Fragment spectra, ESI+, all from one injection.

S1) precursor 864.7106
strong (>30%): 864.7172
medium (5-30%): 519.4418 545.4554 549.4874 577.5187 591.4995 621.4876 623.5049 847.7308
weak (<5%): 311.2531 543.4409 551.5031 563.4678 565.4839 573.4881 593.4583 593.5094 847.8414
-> Level 3: TG 52:8 | C55H90O6 | [M+NH4]+. Sum composition; the individual chains are not resolved. Retention time: 9.5 min.

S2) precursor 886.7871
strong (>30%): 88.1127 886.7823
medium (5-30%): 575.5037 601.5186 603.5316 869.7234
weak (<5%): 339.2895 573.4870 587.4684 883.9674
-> The ion is C56H104NO6+. Likely class: Glycerolipids. Retention time: 9.7 min.

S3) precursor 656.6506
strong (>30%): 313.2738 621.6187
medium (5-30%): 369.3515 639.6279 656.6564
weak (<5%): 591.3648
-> Best ion formula, uncertain: C41H86NO4+. Retention time: 9.7 min.

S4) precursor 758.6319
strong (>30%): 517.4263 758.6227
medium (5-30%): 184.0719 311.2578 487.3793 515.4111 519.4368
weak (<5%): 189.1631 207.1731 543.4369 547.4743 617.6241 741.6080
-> [M+NH4]+ of TG 44:5, C47H80O6 (rule-based lipid annotation). Retention time: 8.9 min.

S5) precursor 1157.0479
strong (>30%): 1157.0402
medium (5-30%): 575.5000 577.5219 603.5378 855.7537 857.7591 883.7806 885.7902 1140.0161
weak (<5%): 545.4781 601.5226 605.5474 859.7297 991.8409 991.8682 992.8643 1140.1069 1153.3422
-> The ion is C73H138NO8+. Likely class: Glycerolipids. Retention time: 11.3 min.

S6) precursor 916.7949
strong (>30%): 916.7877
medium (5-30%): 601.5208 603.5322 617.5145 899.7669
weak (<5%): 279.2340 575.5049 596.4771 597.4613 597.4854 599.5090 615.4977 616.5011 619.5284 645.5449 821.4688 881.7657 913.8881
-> Ion C57H106NO7+, likely [M+NH4]+ of C57H102O7; structure open. Likely class: Glycerolipids. Retention time: 9.5 min.

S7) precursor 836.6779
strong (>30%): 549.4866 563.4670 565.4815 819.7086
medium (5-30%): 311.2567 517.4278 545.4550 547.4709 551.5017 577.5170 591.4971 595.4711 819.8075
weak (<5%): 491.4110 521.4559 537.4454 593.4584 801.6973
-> Best ion formula, uncertain: C53H90NO6+. Retention time: 9.2 min.

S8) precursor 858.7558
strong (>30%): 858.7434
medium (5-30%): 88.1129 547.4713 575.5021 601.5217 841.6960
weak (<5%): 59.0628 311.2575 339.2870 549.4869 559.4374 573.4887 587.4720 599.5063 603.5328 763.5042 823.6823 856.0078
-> The ion is C54H100NO6+. Likely class: Glycerolipids. Retention time: 9.4 min.

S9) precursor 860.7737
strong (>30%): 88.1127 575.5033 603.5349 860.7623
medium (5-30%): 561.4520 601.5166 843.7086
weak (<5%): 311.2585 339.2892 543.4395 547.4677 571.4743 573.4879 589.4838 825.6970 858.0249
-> The ion is C54H102NO6+. Likely class: Glycerolipids. Retention time: 9.6 min.

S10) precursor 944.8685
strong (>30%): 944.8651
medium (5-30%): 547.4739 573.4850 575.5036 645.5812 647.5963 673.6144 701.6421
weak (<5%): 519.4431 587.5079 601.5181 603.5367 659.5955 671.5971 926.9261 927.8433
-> Lipid: TG 57:3 (C60H110O6, [M+NH4]+). Only the total of carbons and double bonds is known. Retention time: 11.0 min.

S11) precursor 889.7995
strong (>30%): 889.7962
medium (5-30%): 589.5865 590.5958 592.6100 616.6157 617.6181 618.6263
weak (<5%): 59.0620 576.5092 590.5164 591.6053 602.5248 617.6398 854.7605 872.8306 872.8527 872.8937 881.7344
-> The ion is C55H105N2O6+. This ion alone may not settle the call. Retention time: 11.6 min.

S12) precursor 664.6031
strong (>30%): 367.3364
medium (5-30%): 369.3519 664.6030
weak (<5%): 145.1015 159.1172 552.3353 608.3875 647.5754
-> Ion C45H78NO2+, likely [M+NH4]+ of C45H74O2; structure open. Likely class: Steroids and steroid derivatives. Retention time: 10.5 min.
Structure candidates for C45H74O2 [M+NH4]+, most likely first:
- CCCCCC=CCC=CCCCCCCCC(=O)OC1CCC2(C)C(=CCC3C2CCC2(C)C(C(C)CCC=C(C)C)CCC32)C1: 0.30
- C=C1CCC(OC(=O)CCCCCCCC=CCC=CCCCCC)CC1=CC=C1CCCC2(C)C1CCC2C(C)CCCC(C)C: 0.04
- something else: 0.66

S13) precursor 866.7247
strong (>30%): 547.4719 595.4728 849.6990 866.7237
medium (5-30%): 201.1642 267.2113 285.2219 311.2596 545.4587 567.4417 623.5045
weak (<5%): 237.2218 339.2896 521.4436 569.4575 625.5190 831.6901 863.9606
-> The ion is C55H96NO6+. Likely class: Glycerolipids. Retention time: 9.7 min.

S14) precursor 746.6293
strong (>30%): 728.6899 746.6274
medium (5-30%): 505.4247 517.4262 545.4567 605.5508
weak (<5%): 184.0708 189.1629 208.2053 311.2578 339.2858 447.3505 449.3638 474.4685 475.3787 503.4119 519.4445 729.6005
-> Lipid: TG 43:4 (C46H80O6, [M+NH4]+). Retention time: 9.0 min.

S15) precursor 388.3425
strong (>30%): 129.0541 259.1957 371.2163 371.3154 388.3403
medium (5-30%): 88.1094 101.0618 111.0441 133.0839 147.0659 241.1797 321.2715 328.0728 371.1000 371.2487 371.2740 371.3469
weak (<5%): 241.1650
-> No confident match or formula. Retention time: 11.9 min.

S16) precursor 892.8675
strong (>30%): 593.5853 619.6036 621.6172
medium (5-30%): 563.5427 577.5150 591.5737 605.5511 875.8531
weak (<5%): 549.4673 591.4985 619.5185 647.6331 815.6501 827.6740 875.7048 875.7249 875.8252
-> Best ion formula, uncertain: C57H114NO5+. Retention time: 11.5 min.

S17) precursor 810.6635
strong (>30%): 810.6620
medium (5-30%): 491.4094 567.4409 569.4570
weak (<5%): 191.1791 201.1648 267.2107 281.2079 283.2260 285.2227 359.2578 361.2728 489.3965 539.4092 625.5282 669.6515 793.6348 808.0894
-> The ion is C51H88NO6+. Likely class: Glycerolipids. Retention time: 9.2 min.

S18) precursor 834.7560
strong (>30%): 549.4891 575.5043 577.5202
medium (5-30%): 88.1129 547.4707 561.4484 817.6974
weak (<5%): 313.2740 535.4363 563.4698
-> The ion is C52H100NO6+. Likely class: Glycerolipids. Retention time: 9.6 min.

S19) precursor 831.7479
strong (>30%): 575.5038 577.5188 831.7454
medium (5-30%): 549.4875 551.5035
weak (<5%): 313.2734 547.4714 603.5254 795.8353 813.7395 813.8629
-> Ion C53H99O6+, likely [M+H]+ of C53H98O6; structure open. Likely class: Glycerolipids. Retention time: 10.3 min.

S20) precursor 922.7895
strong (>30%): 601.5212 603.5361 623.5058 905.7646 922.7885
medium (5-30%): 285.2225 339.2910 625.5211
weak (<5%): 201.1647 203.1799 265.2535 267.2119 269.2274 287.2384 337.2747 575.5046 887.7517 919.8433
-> The ion is C59H104NO6+. Likely class: Glycerolipids. Retention time: 10.2 min.

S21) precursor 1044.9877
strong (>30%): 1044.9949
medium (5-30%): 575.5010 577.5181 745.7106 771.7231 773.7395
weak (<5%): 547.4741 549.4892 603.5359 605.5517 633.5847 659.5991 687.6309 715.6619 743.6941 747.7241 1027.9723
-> Best ion formula, uncertain: C67H130NO6+. Retention time: 12.1 min.

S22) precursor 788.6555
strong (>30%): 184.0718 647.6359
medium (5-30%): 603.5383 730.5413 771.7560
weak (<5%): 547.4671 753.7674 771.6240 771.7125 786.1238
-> The ion is C45H91NO7P+. Likely class: Glycerophospholipids. Retention time: 8.9 min.

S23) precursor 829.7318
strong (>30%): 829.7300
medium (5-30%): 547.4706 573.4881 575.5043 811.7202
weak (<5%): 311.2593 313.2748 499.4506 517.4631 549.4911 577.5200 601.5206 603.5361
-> Ion C53H97O6+, likely [M+H]+ of C53H96O6; structure open. Retention time: 10.2 min.

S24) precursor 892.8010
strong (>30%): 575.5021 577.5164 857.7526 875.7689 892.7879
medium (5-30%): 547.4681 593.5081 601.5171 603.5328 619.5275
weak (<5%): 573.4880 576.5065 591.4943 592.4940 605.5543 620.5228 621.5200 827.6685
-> Ion C55H106NO7+, likely [M+NH4]+ of C55H102O7; structure open. Likely class: Glycerolipids. Retention time: 9.3 min.

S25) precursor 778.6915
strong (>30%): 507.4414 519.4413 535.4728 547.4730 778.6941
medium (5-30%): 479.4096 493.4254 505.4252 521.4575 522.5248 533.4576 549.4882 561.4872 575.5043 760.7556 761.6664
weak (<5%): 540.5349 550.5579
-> The ion is C48H92NO6+. Retention time: 9.7 min.

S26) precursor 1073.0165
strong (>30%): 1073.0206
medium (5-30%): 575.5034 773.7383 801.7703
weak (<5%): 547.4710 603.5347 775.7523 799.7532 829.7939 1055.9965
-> Ion C69H134NO6+, likely [M+NH4]+ of C69H130O6; structure open. Likely class: Glycerolipids. Retention time: 12.3 min.

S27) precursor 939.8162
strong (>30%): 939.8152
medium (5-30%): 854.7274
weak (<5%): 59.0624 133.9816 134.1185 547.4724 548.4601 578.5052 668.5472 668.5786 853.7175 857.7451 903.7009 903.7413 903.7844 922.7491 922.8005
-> The ion is C59H107N2O6+. This ion alone may not settle the call. Retention time: 10.3 min.

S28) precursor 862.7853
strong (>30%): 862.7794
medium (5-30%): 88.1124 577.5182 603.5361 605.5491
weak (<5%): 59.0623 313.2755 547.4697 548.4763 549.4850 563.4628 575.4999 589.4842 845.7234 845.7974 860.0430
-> The ion is C54H104NO6+. Likely class: Glycerolipids. Retention time: 9.9 min.

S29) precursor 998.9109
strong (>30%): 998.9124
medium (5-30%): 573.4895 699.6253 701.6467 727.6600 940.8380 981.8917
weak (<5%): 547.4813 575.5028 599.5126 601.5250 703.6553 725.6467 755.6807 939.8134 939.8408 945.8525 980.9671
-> The ion is C64H120NO6+. Likely class: Glycerolipids. Retention time: 11.3 min.

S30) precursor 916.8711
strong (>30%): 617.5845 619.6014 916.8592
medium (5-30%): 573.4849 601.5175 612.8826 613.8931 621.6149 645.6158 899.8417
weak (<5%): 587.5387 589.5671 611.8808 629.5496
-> Best ion formula, uncertain: C59H114NO5+. Retention time: 11.2 min.

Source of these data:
Organism or sample type: Aedes albopictus
Treatment: long day photoperiod (16h light:8h dark), non-diapause
Material: eggs
Time: 11 days post-oviposition
Method: QTOF positive mode
Dataset: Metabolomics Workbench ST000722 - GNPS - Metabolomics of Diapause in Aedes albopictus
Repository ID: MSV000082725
